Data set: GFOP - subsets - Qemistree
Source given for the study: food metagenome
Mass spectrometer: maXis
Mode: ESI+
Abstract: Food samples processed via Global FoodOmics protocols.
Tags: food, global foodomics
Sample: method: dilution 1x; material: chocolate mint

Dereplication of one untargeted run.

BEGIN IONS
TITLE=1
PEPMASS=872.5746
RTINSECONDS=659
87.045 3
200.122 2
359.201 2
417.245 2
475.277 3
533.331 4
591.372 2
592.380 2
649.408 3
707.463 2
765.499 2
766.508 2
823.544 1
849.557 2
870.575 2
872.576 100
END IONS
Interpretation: No annotation.

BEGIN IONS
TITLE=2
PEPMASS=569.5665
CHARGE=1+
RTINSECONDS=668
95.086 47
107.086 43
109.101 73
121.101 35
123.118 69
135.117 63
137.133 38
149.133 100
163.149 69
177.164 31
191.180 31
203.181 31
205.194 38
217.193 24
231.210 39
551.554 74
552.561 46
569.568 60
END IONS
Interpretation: Best formula C40H72O as [M+H]+; not identified further.
Peak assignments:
- 569.568: C40H73O+ (precursor)
- 551.554: C40H71+ loss of H2O
- 231.210: C17H27+
- 191.180: C14H23+
- 177.164: C13H21+
- 163.149: C12H19+
- 149.133: C11H17+
- 137.133: C10H17+
- 135.117: C10H15+
- 123.118: C9H15+
- 121.101: C9H13+
- 109.101: C8H13+
- 107.086: C8H11+
- 95.086: C7H11+

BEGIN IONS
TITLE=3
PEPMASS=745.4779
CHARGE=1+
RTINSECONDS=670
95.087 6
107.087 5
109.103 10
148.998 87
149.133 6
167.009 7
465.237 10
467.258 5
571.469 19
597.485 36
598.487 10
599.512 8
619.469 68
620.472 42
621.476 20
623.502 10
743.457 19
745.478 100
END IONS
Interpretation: C41H71NaO8P+; most likely C41H71O8P as [M+Na]+. No structure assigned. Class: Glycerophospholipids.
Peak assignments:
- 745.478: C41H71NaO8P+ (precursor)
- 623.502: C39H68NaO4+ loss of C2H3O4P
- 597.485: C37H66NaO4+ loss of C4H5O4P
- 571.469: C35H64NaO4+ loss of C6H7O4P
- 467.258: C25H40O6P+
- 167.009: C2H9NaO5P+
- 149.133: C11H17+
- 148.998: C2H7NaO4P+
- 107.087: C8H11+
Possible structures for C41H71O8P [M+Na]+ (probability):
- CCC=CCC=CCC=CCCCCCCCC(=O)OC(COC(=O)CCCCCCCC=CCC=CCCCCC)COP(=O)(O)OCC (0.30)
- something else (0.70)

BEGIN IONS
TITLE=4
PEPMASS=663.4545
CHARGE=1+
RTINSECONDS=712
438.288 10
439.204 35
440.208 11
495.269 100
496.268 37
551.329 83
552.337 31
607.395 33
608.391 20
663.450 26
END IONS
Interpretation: Putatively Tris(2,4-di-tert-butylphenyl)phosphate (C42H63O4P, [M+H]+): CC(C)(C)c1ccc(OP(=O)(Oc2ccc(C(C)(C)C)cc2C(C)(C)C)Oc2ccc(C(C)(C)C)cc2C(C)(C)C)c(C(C)(C)C)c1. Compound class: Organic phosphoric acids and derivatives.
Peak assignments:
- 663.450: C42H64O4P+ (precursor)
- 552.337: C34H49O4P+•
- 551.329: C34H48O4P+ loss of C8H16
- 495.269: C30H40O4P+ loss of C12H24
- 439.204: C26H32O4P+
